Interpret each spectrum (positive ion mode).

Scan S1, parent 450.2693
strong (>30%): 125.0961 189.1119 [C9H17O4+] 227.1274 [C12H19O4+] 245.1380 [C12H21O5+] 415.2320 [C21H35O8+ (H2O + NH3 lost)]
medium (5-30%): 97.1015 [C7H13+] 171.1014 [C9H15O3+] 228.1308 246.1413 397.2215 [C21H33O7+ (2 H2O + NH3 lost)]
Annotation?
Best ion formula, uncertain: C21H40NO9+. Retention time: 239 s.

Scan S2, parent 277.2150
strong (>30%): 81.0704 [C6H9+] 93.0703 [C7H9+] 95.0859 [C7H11+] 105.0701 [C8H9+] 107.0494 [C7H7O+] 107.0858 [C8H11+] 121.1013 131.0491 [C9H7O+] 132.0569 [C9H8O+•] 237.0907
Which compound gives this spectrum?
The ion is C18H29O2+. (p = 1.00). Retention time: 260 s.

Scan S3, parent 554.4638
strong (>30%): 89.0602 133.0859
medium (5-30%): 81.0704 [C6H9+] 85.1017 [C6H13+] 93.0703 [C7H9+] 95.0859 [C7H11+] 177.1121 327.2006 [C14H31O8+] 509.4045 [C27H57O8+ (C2H7N lost)] 554.4632 [C29H64NO8+ precursor]
What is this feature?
C29H64NO8+; most likely C29H60O8 as [M+NH4]+. No structure assigned. Class: Organooxygen compounds. (p = 0.91). Retention time: 339 s.
Ranked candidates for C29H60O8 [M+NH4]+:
- CCCCCCCCCCCCCCCOCCOCCOCCOCCOCCOCCOCCO 0.48
- none of these 0.52

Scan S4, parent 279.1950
strong (>30%): 81.0704 [C6H9+] 93.0703 [C7H9+] 95.0859 [C7H11+] 107.0858 [C8H11+] 109.0650 [C7H9O+] 109.1014 [C8H13+] 121.1013 125.0598 [C7H9O2+] 127.1117 279.1992
Best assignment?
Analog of b-Caryophyllene oxide (C=C1CCC2OC2(C)CCC2C1CC2(C)C); mass difference +58.0055, +C2H2O2. So [M+H]+ of C17H26O3. The link is tentative. Retention time: 277 s.

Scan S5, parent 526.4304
strong (>30%): 89.0602 133.0859
medium (5-30%): 85.1016 [C6H13+] 90.0634 177.1119 327.2007 [C14H31O8+] 509.4040 [C27H57O8+ (NH3 lost)] 510.4078
weak (<5%): 134.0892 183.2106 [C13H27+]
Identity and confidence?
C27H60NO8+; most likely C27H56O8 as [M+NH4]+. No structure assigned. Class: Organooxygen compounds. (p = 0.95). Retention time: 336 s.
Ranked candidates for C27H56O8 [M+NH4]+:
- CCCCCCCCCCCCCOCCOCCOCCOCCOCCOCCOCCO 0.19
- CCCCCCCCCCCC(C)OCCOCCOCCOCCOCCOCCOCCO (in silico) 0.10
- none of these 0.71

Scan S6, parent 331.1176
strong (>30%): 137.0596 [C8H9O2+] 167.0701 [C9H11O3+] 331.1171 [C18H19O6+ precursor]
medium (5-30%): 81.0704 [C6H9+] 95.0859 [C7H11+] 149.0596 [C9H9O2+] 183.0829 211.0750 [C14H11O2+] 271.0959 [C16H15O4+ (C2H4O2 lost)] 288.0989 [C16H16O5+•]
What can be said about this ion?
C18H19O6+; most likely C18H18O6 as [M+H]+. No structure assigned. (p = 0.81). Retention time: 242 s.

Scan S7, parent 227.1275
strong (>30%): 109.1014 [C8H13+] 125.0961 227.1275 [C12H19O4+ precursor]
medium (5-30%): 81.0704 [C6H9+] 83.0860 [C6H11+] 95.0859 [C7H11+] 97.1016 [C7H13+] 107.0858 [C8H11+] 189.1119 [C9H17O4+ (C3H2 lost)] 209.1532
What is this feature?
The ion is C12H19O4+. Possibly formed in the source. (p = 0.99). Retention time: 244 s.

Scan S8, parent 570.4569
strong (>30%): 89.0602 [C4H9O2+] 133.0859
medium (5-30%): 85.1017 [C6H13+] 117.0911 [C6H13O2+] 134.0892 177.1119 [C8H17O4+] 371.2270 [C16H35O9+] 553.4301 [C29H61O9+ (NH3 lost)] 554.4337
weak (<5%): 87.0445 [C4H7O2+]
What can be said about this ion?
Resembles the [M+NH4]+ spectrum of Polidocanol (CCCCCCCCCCCCOCCOCCOCCOCCOCCOCCOCCOCCOCCO, m/z 600.4681); the precursor differs by -CH2O. Ion C29H64NO9+, neutral C29H60O9. The formula is firmer than the structure. Retention time: 333 s.

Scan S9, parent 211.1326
strong (>30%): 81.0340 [C5H5O+] 83.0860 [C6H11+] 95.0495 [C6H7O+] 99.0444 [C5H7O2+] 105.0337 [C7H5O+] 149.0596 [C9H9O2+ (C3H10O lost)] 153.0908 175.1115 [C12H15O+ (2 H2O lost)] 193.1221 [C12H17O2+ (H2O lost)] 211.1325 [C12H19O3+ precursor]
Best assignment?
The ion is C12H19O3+. (p = 1.00). Retention time: 246 s.

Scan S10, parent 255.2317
strong (>30%): 81.0704 [C6H9+] 83.0860 [C6H11+] 95.0859 [C7H11+] 97.1015 [C7H13+] 107.0858 [C8H11+] 121.1013 135.1168 [C10H15+] 149.1324 163.1479 219.2105 [C16H27+ (2 H2O lost)]
Which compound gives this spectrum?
The ion is C16H31O2+. Class: Fatty Acyls. (p = 1.00). Retention time: 322 s.

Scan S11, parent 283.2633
strong (>30%): 81.0704 [C6H9+] 83.0860 [C6H11+] 95.0859 [C7H11+] 97.1016 [C7H13+] 107.0858 [C8H11+] 109.1014 [C8H13+] 121.1012 135.1168 [C10H15+] 149.1324 [C11H17+] 247.2418 [C18H31+ (2 H2O lost)]
Annotation?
[M+H]+ of C18H34O2. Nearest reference: FA 18:1; the fit is partial. Belongs to fatty acid. Retention time: 338 s.

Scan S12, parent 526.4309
strong (>30%): 89.0602 133.0859
medium (5-30%): 85.1017 [C6H13+] 134.0893 177.1120 327.2008 [C14H31O8+] 509.4046 [C27H57O8+ (NH3 lost)] 510.4073
weak (<5%): 111.1171 [C8H15+] 117.0911 [C6H13O2+]
Best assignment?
C27H60NO8+; most likely C27H56O8 as [M+NH4]+. No structure assigned. Class: Organooxygen compounds. (p = 0.95). Retention time: 330 s.
Ranked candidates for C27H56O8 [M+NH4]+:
- CCCCCCCCCCCCCOCCOCCOCCOCCOCCOCCOCCO 0.19
- CCCCCCCCCCCC(C)OCCOCCOCCOCCOCCOCCOCCO (in silico) 0.10
- none of these 0.71

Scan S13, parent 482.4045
strong (>30%): 89.0601 133.0859
medium (5-30%): 85.1016 [C6H13+] 177.1119 283.1746 [C12H27O7+] 465.3779 [C25H53O7+ (NH3 lost)] 466.3811
weak (<5%): 90.0634 134.0891 284.1777
Which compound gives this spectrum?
C25H56NO7+; most likely C25H52O7 as [M+NH4]+. No structure assigned. Class: Organooxygen compounds. (p = 0.99). Retention time: 333 s.
Ranked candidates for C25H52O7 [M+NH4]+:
- CCCCCCCCCCCCCOCCOCCOCCOCCOCCOCCO 0.30
- CC(C)CCCCCCCCCCOCCOCCOCCOCCOCCOCCO 0.09
- none of these 0.61

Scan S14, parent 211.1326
strong (>30%): 111.0443 [C6H7O2+] 149.0596 [C9H9O2+ (C3H10O lost)] 211.1326 [C12H19O3+ precursor]
medium (5-30%): 83.0497 [C5H7O+] 83.0860 [C6H11+] 95.0495 [C6H7O+] 99.0444 [C5H7O2+] 105.0338 [C7H5O+] 153.0909 193.1222 [C12H17O2+ (H2O lost)]
Which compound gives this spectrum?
The ion is C12H19O3+. (p = 1.00). Retention time: 252 s.

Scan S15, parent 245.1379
strong (>30%): 97.1016 [C7H13+] 125.0962 189.1119 [C9H17O4+ (C3H4O lost)] 245.1378 [C12H21O5+ precursor]
medium (5-30%): 83.0860 [C6H11+] 107.0858 [C8H11+] 124.0871 135.0803 171.1014 [C9H15O3+ (C3H6O2 lost)] 227.1272
What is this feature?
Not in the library, but it fragments like Diethyl 2-methyl-3-oxosuccinate (CCOC(=O)C(=O)C(C)C(=O)OCC) offset by +42.0470 = +C3H6. Ion C12H21O5+, neutral C12H20O5. Treat the relationship as a lead only. Retention time: 238 s.

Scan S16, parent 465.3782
strong (>30%): 85.1017 [C6H13+] 89.0602 133.0859
medium (5-30%): 90.0635 177.1120 283.1747 [C12H27O7+]
weak (<5%): 83.0860 [C6H11+] 97.1016 109.1015 134.0892
Annotation?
C25H53O7+; most likely C25H52O7 as [M+H]+. No structure assigned. Class: Organooxygen compounds. (p = 0.99). Retention time: 332 s.
Ranked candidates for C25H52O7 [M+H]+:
- CCCCCCCCCCCCCOCCOCCOCCOCCOCCOCCO 0.30
- CC(C)CCCCCCCCCCOCCOCCOCCOCCOCCOCCO 0.05
- none of these 0.65

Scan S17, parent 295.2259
strong (>30%): 81.0704 [C6H9+] 93.0703 [C7H9+] 95.0859 [C7H11+] 107.0858 [C8H11+] 109.1014 [C8H13+] 121.1012 151.1116 [C10H15O+] 169.1221 [C10H17O2+] 277.2158 [C18H29O2+ (H2O lost)] 279.2314
What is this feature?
The ion is C18H31O3+. (p = 1.00). Retention time: 324 s.

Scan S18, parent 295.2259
strong (>30%): 81.0704 [C6H9+] 93.0702 [C7H9+] 95.0859 [C7H11+] 99.0807 [C6H11O+] 107.0857 [C8H11+] 109.1013 [C8H13+] 121.1012 125.0961 277.2156 [C18H29O2+ (H2O lost)] 295.2259 [C18H31O3+ precursor]
Annotation?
The ion is C18H31O3+. (p = 1.00). Retention time: 298 s.

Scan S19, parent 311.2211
strong (>30%): 81.0704 [C6H9+] 95.0859 [C7H11+] 99.0444 [C5H7O2+] 107.0858 [C8H11+] 109.1014 [C8H13+] 125.0961 127.1118 [C8H15O+] 155.1065 [C9H15O2+] 275.1998 [C18H27O2+ (2 H2O lost)] 293.2150
Which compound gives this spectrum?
The ion is C18H31O4+. (p = 1.00). Retention time: 276 s.

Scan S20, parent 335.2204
strong (>30%): 335.2244 [C20H31O4+ precursor]
medium (5-30%): 85.0652 [C5H9O+] 93.0703 [C7H9+] 95.0858 [C7H11+] 107.0857 [C8H11+] 125.0961 149.0958 151.1115 [C10H15O+] 167.1064 [C10H15O2+] 317.2097 [C20H29O3+ (H2O lost)]
Which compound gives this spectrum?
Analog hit: FA 18:3;O2 | [M+H-H2O]+ | delta +42.0106 | +C2H2O. That gives C20H31O4+. The scaffold is a hypothesis. Retention time: 265 s.

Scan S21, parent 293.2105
strong (>30%): 293.2106 [C18H29O3+ precursor]
medium (5-30%): 81.0704 [C6H9+] 93.0703 [C7H9+] 95.0859 [C7H11+] 107.0857 [C8H11+] 109.1014 [C8H13+] 125.0961 151.1116 [C10H15O+] 275.2044 277.2201
What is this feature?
The ion is C18H29O3+. Class: Fatty Acyls. (p = 1.00). Retention time: 311 s.

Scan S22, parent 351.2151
strong (>30%): 93.0703 [C7H9+] 95.0859 [C7H11+] 351.2197 [C20H31O5+ precursor]
medium (5-30%): 81.0704 [C6H9+] 99.0444 107.0857 [C8H11+] 109.0651 [C7H9O+] 123.0805 125.0961 333.2058 [C20H29O4+ (H2O lost)]
Identity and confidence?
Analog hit: FA 18:3;O2 | [M+H-H2O]+ | delta +58.0055 | +C2H2O2. Ion formula C20H31O5+. The formula is firmer than the structure. Retention time: 259 s.

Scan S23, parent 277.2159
strong (>30%): 79.0547 [C6H7+] 81.0704 [C6H9+] 93.0702 [C7H9+] 95.0859 [C7H11+] 107.0857 [C8H11+] 109.1014 [C8H13+] 121.1012 135.1167 [C10H15+] 149.1323 [C11H17+] 277.2156 [C18H29O2+ precursor]
What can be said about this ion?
The ion is C18H29O2+. (p = 1.00). Retention time: 306 s.

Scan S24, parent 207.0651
strong (>30%): 179.0700 [C10H11O3+ (CO lost)] 207.0650 [C11H11O4+ precursor]
medium (5-30%): 119.0493 [C8H7O+ (C3H4O3 lost)] 121.0649 [C8H9O+ (C3H2O3 lost)] 147.0439 [C9H7O2+ (C2H4O2 lost)] 149.0596 [C9H9O2+ (C2H2O2 lost)] 151.0752 [C9H11O2+ (C2O2 lost)] 164.0465 [C9H8O3+•] 177.0544 [C10H9O3+ (CH2O lost)] 192.0414 [C10H8O4+•]
Identity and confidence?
The ion is C11H11O4+. (p = 1.00). Retention time: 240 s.
Ranked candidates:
- 4-(hydroxymethyl)-5,7-dimethoxy-3H-2-benzofuran-1-one, COc1cc(OC)c2c(c1CO)COC2=O as [M+H-H2O]+ 0.07
- 5,7-dimethoxy-1-benzofuran-2-carbaldehyde, COc1cc(OC)c2oc(C=O)cc2c1 as [M+H]+ 0.04
- none of these 0.89

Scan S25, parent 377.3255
strong (>30%): 89.0602 133.0859 195.1225 [C8H19O5+]
medium (5-30%): 85.1017 [C6H13+] 107.0705 [C4H11O3+] 151.0963 [C6H15O4+] 177.1119 377.3256 [C21H45O5+ precursor]
weak (<5%): 90.0634 196.1258
Annotation?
The ion is C21H45O5+. Class: Organooxygen compounds. (p = 1.00). Retention time: 338 s.

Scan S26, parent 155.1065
strong (>30%): 109.1014 [C8H13+ (CH2O2 lost)]
medium (5-30%): 81.0340 [C5H5O+ (C4H10O lost)] 81.0704 [C6H9+ (C3H6O2 lost)] 95.0495 [C6H7O+ (C3H8O lost)] 95.0859 [C7H11+ (C2H4O2 lost)] 99.0444 [C5H7O2+ (C4H8 lost)] 110.1046 137.0960 [C9H13O+ (H2O lost)]
weak (<5%): 93.0703 [C7H9+ (C2H6O2 lost)] 155.1064 [C9H15O2+ precursor]
What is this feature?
The ion is C9H15O2+. (p = 1.00). Retention time: 245 s.

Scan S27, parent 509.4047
strong (>30%): 89.0602 133.0859
medium (5-30%): 85.1017 [C6H13+] 90.0634 177.1120 327.2007 [C14H31O8+]
weak (<5%): 83.0861 97.1016 [C7H13+] 111.1171 [C8H15+] 134.0892
What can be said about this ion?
C27H57O8+; most likely C27H56O8 as [M+H]+. No structure assigned. Class: Organooxygen compounds. (p = 0.99). Retention time: 332 s.
Ranked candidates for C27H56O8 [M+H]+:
- CCCCCCCCCCCCCOCCOCCOCCOCCOCCOCCOCCO 0.13
- CC(C)CCCCCCCCCCOCCOCCOCCOCCOCCOCCOCCO 0.09
- none of these 0.78

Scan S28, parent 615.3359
strong (>30%): 83.0861 [C6H11+] 97.1015 [C7H13+] 107.0858 [C8H11+] 111.0806 [C7H11O+] 125.0961 175.0966 [C8H15O4+] 189.1119 [C9H17O4+] 213.1151 227.1273 [C12H19O4+] 355.2115 [C19H31O6+]
Best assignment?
C31H51O12+ fits the precursor and fragments; [M+H]+ of C31H50O12. Structure not assigned. Retention time: 288 s.

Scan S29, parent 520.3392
strong (>30%): 104.1073 [C5H14NO+] 184.0732 [C5H15NO4P+]
medium (5-30%): 81.0704 [C6H9+] 86.0969 [C5H12N+] 95.0859 [C7H11+] 107.0858 [C8H11+] 109.1014 [C8H13+] 125.0962 149.0596 [C9H9O2+] 520.3386 [C26H51NO7P+ precursor]
Best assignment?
LPC 18:2, C26H50NO7P, [M+H]+; lysophosphatidylcholine by its class-specific fragments. Retention time: 311 s.

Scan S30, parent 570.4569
strong (>30%): 89.0602 [C4H9O2+] 133.0860
medium (5-30%): 85.1017 [C6H13+] 117.0912 [C6H13O2+] 177.1120 [C8H17O4+] 371.2271 [C16H35O9+] 553.4301 [C29H61O9+ (NH3 lost)]
weak (<5%): 90.0635 134.0893 221.1380 [C10H21O5+]
Annotation?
Level 3: related to the [M+NH4]+ ion of Polidocanol, CCCCCCCCCCCCOCCOCCOCCOCCOCCOCCOCCOCCOCCO, with -CH2O (-30.0106 Da). That gives C29H60O9 ([M+NH4]+). The formula is firmer than the structure. Retention time: 339 s.

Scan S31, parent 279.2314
strong (>30%): 81.0704 [C6H9+] 95.0859 [C7H11+] 109.1014 [C8H13+] 223.0750 279.2313 [C18H31O2+ precursor]
medium (5-30%): 123.1169 [C9H15+] 137.1323 [C10H17+] 167.0853 195.0802 251.0699
What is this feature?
The ion is C18H31O2+. (p = 1.00). Retention time: 313 s.

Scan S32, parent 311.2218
strong (>30%): 81.0704 [C6H9+] 93.0703 [C7H9+] 95.0859 [C7H11+] 99.0808 [C6H11O+] 109.1014 [C8H13+] 125.0961 139.1116 [C9H15O+] 155.1064 [C9H15O2+] 275.2001 [C18H27O2+ (2 H2O lost)] 293.2102 [C18H29O3+ (H2O lost)]
What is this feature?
The ion is C18H31O4+. (p = 1.00). Retention time: 253 s.

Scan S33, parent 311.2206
strong (>30%): 95.0859 [C7H11+] 99.0808 [C6H11O+] 107.0858 [C8H11+] 109.1014 [C8H13+] 125.0961 139.1116 [C9H15O+] 151.1116 [C10H15O+] 155.1064 [C9H15O2+] 275.1999 [C18H27O2+ (2 H2O lost)] 293.2103 [C18H29O3+ (H2O lost)]
Which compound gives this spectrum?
The ion is C18H31O4+. (p = 1.00). Retention time: 247 s.

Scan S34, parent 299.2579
strong (>30%): 81.0704 [C6H9+] 83.0860 [C6H11+] 95.0859 [C7H11+] 97.1015 [C7H13+] 109.1014 [C8H13+] 111.1170 [C8H15+] 123.1168 [C9H15+] 245.2260 [C18H29+ (3 H2O lost)] 263.2367 [C18H31O+ (2 H2O lost)] 283.2625
Annotation?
The ion is C18H35O3+. (p = 1.00). Retention time: 335 s.

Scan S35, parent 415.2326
strong (>30%): 97.1015 [C7H13+] 125.0962 189.1119 [C9H17O4+] 227.1274 [C12H19O4+] 415.2328 [C21H35O8+ precursor]
medium (5-30%): 83.0860 [C6H11+] 107.0858 [C8H11+] 167.0701 [C9H11O3+] 171.1013 [C9H15O3+] 181.0493 [C9H9O4+]
Annotation?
The ion is C21H35O8+. (p = 0.94). Retention time: 237 s.

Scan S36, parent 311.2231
strong (>30%): 81.0704 [C6H9+] 93.0703 [C7H9+] 95.0859 [C7H11+] 99.0444 [C5H7O2+] 107.0858 [C8H11+] 109.1014 [C8H13+] 127.1117 [C8H15O+] 155.1064 [C9H15O2+] 275.2001 [C18H27O2+ (2 H2O lost)] 293.2103 [C18H29O3+ (H2O lost)]
What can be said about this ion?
The ion is C18H31O4+. (p = 1.00). Retention time: 282 s.

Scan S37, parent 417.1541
strong (>30%): 167.0701 [C9H11O3+] 181.0494 [C9H9O4+]
medium (5-30%): 97.1015 [C7H13+] 107.0858 [C8H11+] 125.0962 126.0995 173.0596 [C11H9O2+] 189.1120 [C9H17O4+] 191.0700 [C11H11O3+] 387.1436 [C21H23O7+ (CH2O lost)]
Best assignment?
The ion is C22H25O8+. (p = 0.97). Retention time: 237 s.

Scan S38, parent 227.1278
strong (>30%): 97.1016 [C7H13+] 109.1014 [C8H13+] 125.0962 227.1275 [C12H19O4+ precursor]
medium (5-30%): 107.0858 [C8H11+] 123.0805 151.1117 [C10H15O+ (C2H4O3 lost)] 167.0701 [C9H11O3+ (C3H8O lost)] 189.1119 [C9H17O4+ (C3H2 lost)] 209.1534
Best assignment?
The ion is C12H19O4+. Possibly formed in the source. (p = 0.99). Retention time: 238 s.

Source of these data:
Listed for the study as a whole: Homo sapiens, environmental samples
MS platform: Orbitrap (Q-Exactive)
Study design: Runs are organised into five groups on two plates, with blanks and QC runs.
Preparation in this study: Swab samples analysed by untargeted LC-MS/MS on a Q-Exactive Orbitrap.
Sample: material: swab
